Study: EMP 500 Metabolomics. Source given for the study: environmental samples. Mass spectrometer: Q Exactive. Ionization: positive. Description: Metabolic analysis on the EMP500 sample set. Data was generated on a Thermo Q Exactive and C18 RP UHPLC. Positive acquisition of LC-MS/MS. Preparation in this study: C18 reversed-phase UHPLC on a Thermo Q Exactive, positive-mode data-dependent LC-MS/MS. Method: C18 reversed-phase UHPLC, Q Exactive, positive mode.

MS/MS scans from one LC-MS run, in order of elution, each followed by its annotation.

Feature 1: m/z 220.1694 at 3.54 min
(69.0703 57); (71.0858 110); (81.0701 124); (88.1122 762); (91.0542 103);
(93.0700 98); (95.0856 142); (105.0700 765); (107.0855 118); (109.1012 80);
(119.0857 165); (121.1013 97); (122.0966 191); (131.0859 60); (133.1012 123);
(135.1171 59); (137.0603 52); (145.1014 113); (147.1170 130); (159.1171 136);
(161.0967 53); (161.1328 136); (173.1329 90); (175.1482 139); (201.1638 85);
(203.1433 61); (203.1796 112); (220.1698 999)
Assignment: Ion C14H22NO+, likely [M+H]+ of C14H21NO; structure open. Estimated probability 0.98.
Peaks:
  69.0703: C5H9+ loss of C9H13NO
  71.0858: C5H11+ loss of C9H11NO
  81.0701: C6H9+ loss of C8H13NO
  88.1122: C5H14N+ loss of C9H8O
  91.0542: C7H7+ loss of C7H15NO
  93.0700: C7H9+ loss of C7H13NO
  95.0856: C7H11+ loss of C7H11NO
  105.0700: C8H9+ loss of C6H13NO
  107.0855: C8H11+ loss of C6H11NO
  109.1012: C8H13+ loss of C6H9NO
  119.0857: C9H11+ loss of C5H11NO
  122.0966: C8H12N+ loss of C6H10O
  131.0859: C10H11+ loss of C4H11NO
  161.0967: C11H13O+ loss of C3H9N
  161.1328: C12H17+ loss of C2H5NO
  173.1329: C13H17+ loss of CH5NO
  175.1482: C13H19+ loss of CH3NO
  203.1433: C14H19O+ loss of NH3
  220.1698: C14H22NO+ precursor
Possible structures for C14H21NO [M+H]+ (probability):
  CCC(C)CNC(=O)Cc1ccc(C)cc1 (in silico): 0.06
  N-pentyl-3-phenylpropanamide, CCCCCNC(=O)CCc1ccccc1: 0.04
  something else: 0.90

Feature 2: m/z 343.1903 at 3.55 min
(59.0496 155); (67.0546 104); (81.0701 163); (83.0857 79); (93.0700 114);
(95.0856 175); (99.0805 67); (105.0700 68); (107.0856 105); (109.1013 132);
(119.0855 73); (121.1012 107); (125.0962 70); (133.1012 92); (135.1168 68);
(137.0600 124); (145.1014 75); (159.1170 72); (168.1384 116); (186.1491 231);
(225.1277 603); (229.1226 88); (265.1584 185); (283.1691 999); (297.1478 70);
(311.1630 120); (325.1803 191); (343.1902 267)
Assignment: Composition C21H27O4+; not identified further. Class: Prenol lipids. Estimated probability 1.00.
Peaks:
  59.0496: C3H7O+
  67.0546: C5H7+
  81.0701: C6H9+
  83.0857: C6H11+
  93.0700: C7H9+
  95.0856: C7H11+
  99.0805: C6H11O+
  105.0700: C8H9+
  107.0856: C8H11+
  109.1013: C8H13+
  119.0855: C9H11+
  125.0962: C8H13O+
  137.0600: C8H9O2+
  225.1277: C16H17O+ loss of C5H10O3
  229.1226: C15H17O2+ loss of C6H10O2
  265.1584: C19H21O+ loss of C2H6O3
  283.1691: C19H23O2+ loss of C2H4O2
  297.1478: C19H21O3+ loss of C2H6O
  311.1630: C20H23O3+ loss of CH4O
  325.1803: C21H25O3+ loss of H2O
  343.1902: C21H27O4+ precursor

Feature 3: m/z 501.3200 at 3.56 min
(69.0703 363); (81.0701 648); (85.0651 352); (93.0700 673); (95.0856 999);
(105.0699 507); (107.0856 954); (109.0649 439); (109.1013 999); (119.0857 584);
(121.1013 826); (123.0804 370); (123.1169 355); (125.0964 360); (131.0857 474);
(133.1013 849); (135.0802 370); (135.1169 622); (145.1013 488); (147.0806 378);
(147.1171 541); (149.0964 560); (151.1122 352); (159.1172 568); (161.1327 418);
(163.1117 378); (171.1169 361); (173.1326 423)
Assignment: Composition C30H45O6+; not identified further. Estimated probability 0.99.
Peaks:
  69.0703: C5H9+
  81.0701: C6H9+
  85.0651: C5H9O+
  93.0700: C7H9+
  95.0856: C7H11+
  105.0699: C8H9+
  107.0856: C8H11+
  109.0649: C7H9O+
  109.1013: C8H13+
  119.0857: C9H11+
  123.0804: C8H11O+
  123.1169: C9H15+
  125.0964: C8H13O+
  131.0857: C10H11+
  135.0802: C9H11O+
  147.0806: C10H11O+
  149.0964: C10H13O+
  151.1122: C10H15O+
  161.1327: C12H17+
  163.1117: C11H15O+
  171.1169: C13H15+
  173.1326: C13H17+

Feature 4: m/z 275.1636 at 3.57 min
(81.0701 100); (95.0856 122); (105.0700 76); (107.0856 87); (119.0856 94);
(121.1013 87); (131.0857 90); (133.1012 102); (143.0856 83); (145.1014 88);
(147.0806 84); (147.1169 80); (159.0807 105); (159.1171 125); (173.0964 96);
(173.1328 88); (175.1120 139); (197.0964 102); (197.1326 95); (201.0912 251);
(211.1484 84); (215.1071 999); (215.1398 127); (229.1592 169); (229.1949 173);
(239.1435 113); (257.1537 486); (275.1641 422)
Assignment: Composition C17H23O3+; not identified further. Estimated probability 1.00.
Peaks:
  81.0701: C6H9+ loss of C11H14O3
  95.0856: C7H11+ loss of C10H12O3
  105.0700: C8H9+ loss of C9H14O3
  107.0856: C8H11+ loss of C9H12O3
  119.0856: C9H11+ loss of C8H12O3
  131.0857: C10H11+ loss of C7H12O3
  143.0856: C11H11+ loss of C6H12O3
  147.0806: C10H11O+ loss of C7H12O2
  159.0807: C11H11O+ loss of C6H12O2
  173.0964: C12H13O+ loss of C5H10O2
  173.1328: C13H17+ loss of C4H6O3
  175.1120: C12H15O+ loss of C5H8O2
  197.0964: C14H13O+ loss of C3H10O2
  197.1326: C15H17+ loss of C2H6O3
  201.0912: C13H13O2+ loss of C4H10O
  211.1484: C16H19+ loss of CH2O2 + H2O
  215.1071: C14H15O2+ loss of C3H8O
  229.1592: C16H21O+ loss of CH2O2
  239.1435: C17H19O+ loss of 2 H2O
  257.1537: C17H21O2+ loss of H2O
  275.1641: C17H23O3+ precursor

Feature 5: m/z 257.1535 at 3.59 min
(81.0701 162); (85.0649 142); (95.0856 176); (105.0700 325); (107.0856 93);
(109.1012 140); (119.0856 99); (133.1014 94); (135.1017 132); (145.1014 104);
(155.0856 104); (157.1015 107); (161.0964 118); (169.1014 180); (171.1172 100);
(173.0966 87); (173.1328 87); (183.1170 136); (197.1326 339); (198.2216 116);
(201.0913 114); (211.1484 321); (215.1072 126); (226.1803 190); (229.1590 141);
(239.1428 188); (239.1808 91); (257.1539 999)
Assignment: Composition C17H21O2+; not identified further. Estimated probability 1.00. May be an in-source fragment of 4.
Peaks:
  81.0701: C6H9+ loss of C11H12O2
  85.0649: C5H9O+ loss of C12H12O
  95.0856: C7H11+ loss of C10H10O2
  105.0700: C8H9+ loss of C9H12O2
  107.0856: C8H11+ loss of C9H10O2
  109.1012: C8H13+ loss of C9H8O2
  119.0856: C9H11+ loss of C8H10O2
  155.0856: C12H11+ loss of C5H10O2
  157.1015: C12H13+ loss of C5H8O2
  161.0964: C11H13O+ loss of C6H8O
  169.1014: C13H13+ loss of C4H8O2
  171.1172: C13H15+ loss of C4H6O2
  173.0966: C12H13O+ loss of C5H8O
  173.1328: C13H17+ loss of C4H4O2
  183.1170: C14H15+ loss of C3H6O2
  197.1326: C15H17+ loss of C2H4O2
  201.0913: C13H13O2+ loss of C4H8
  211.1484: C16H19+ loss of CH2O2
  215.1072: C14H15O2+ loss of C3H6
  229.1590: C16H21O+ loss of CO
  239.1428: C17H19O+ loss of H2O
  257.1539: C17H21O2+ precursor

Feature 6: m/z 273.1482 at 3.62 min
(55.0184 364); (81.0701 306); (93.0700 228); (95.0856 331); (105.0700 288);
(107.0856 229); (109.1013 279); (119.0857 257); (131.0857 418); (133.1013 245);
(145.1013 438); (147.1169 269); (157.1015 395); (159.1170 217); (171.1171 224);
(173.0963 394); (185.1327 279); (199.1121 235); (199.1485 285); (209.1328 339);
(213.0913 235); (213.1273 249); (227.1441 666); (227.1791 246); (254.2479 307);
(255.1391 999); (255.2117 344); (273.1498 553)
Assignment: Composition C17H21O3+; not identified further. Estimated probability 1.00.
Peaks:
  55.0184: C3H3O+
  81.0701: C6H9+ loss of C11H12O3
  93.0700: C7H9+ loss of C10H12O3
  95.0856: C7H11+ loss of C10H10O3
  105.0700: C8H9+ loss of C9H12O3
  107.0856: C8H11+ loss of C9H10O3
  109.1013: C8H13+ loss of C9H8O3
  119.0857: C9H11+ loss of C8H10O3
  131.0857: C10H11+ loss of C7H10O3
  157.1015: C12H13+ loss of C5H8O3
  171.1171: C13H15+ loss of C4H6O3
  173.0963: C12H13O+ loss of C5H8O2
  185.1327: C14H17+ loss of C3H4O3
  199.1121: C14H15O+ loss of C3H6O2
  199.1485: C15H19+ loss of C2H2O3
  209.1328: C16H17+ loss of CH2O2 + H2O
  213.0913: C14H13O2+ loss of C3H8O
  213.1273: C15H17O+ loss of C2H4O2
  227.1441: C16H19O+ loss of CH2O2
  255.1391: C17H19O2+ loss of H2O
  273.1498: C17H21O3+ precursor

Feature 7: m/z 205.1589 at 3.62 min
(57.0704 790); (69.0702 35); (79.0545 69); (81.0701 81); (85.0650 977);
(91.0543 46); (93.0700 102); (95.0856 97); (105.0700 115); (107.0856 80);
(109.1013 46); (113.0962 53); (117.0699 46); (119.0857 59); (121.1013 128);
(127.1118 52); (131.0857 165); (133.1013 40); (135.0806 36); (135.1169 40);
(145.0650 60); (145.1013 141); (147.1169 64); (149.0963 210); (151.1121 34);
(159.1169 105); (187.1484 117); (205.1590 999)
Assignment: Composition C14H21O+; not identified further. Estimated probability 1.00.
Peaks:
  57.0704: C4H9+ loss of C10H12O
  79.0545: C6H7+ loss of C8H14O
  81.0701: C6H9+ loss of C8H12O
  85.0650: C5H9O+ loss of C9H12
  91.0543: C7H7+ loss of C7H14O
  93.0700: C7H9+ loss of C7H12O
  95.0856: C7H11+ loss of C7H10O
  105.0700: C8H9+ loss of C6H12O
  107.0856: C8H11+ loss of C6H10O
  109.1013: C8H13+ loss of C6H8O
  113.0962: C7H13O+ loss of C7H8
  117.0699: C9H9+ loss of C5H12O
  119.0857: C9H11+ loss of C5H10O
  127.1118: C8H15O+ loss of C6H6
  131.0857: C10H11+ loss of C4H10O
  149.0963: C10H13O+ loss of C4H8
  187.1484: C14H19+ loss of H2O
  205.1590: C14H21O+ precursor

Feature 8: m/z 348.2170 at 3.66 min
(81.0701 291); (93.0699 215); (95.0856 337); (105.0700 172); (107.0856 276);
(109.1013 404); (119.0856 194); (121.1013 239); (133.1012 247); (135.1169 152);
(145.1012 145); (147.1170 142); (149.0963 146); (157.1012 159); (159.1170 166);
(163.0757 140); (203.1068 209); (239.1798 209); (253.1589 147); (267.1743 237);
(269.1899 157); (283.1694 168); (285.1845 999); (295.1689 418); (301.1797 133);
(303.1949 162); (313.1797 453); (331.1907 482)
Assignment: Composition C20H30NO4+; not identified further. Estimated probability 1.00.
Peaks:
  81.0701: C6H9+
  93.0699: C7H9+
  95.0856: C7H11+
  105.0700: C8H9+
  107.0856: C8H11+
  109.1013: C8H13+
  119.0856: C9H11+
  149.0963: C10H13O+ loss of C10H17NO3
  157.1012: C12H13+ loss of C8H17NO4
  163.0757: C10H11O2+ loss of C10H19NO2
  203.1068: C13H15O2+ loss of C7H15NO2
  239.1798: C18H23+ loss of C2H7NO4
  253.1589: C18H21O+ loss of C2H9NO3
  267.1743: C19H23O+ loss of CH7NO3
  269.1899: C19H25O+ loss of CH5NO3
  283.1694: C19H23O2+ loss of CH7NO2
  285.1845: C19H25O2+ loss of CH5NO2
  295.1689: C20H23O2+ loss of 2 H2O + NH3
  301.1797: C19H25O3+ loss of CH5NO
  303.1949: C19H27O3+ loss of CH3NO
  313.1797: C20H25O3+ loss of H2O + NH3
  331.1907: C20H27O4+ loss of NH3
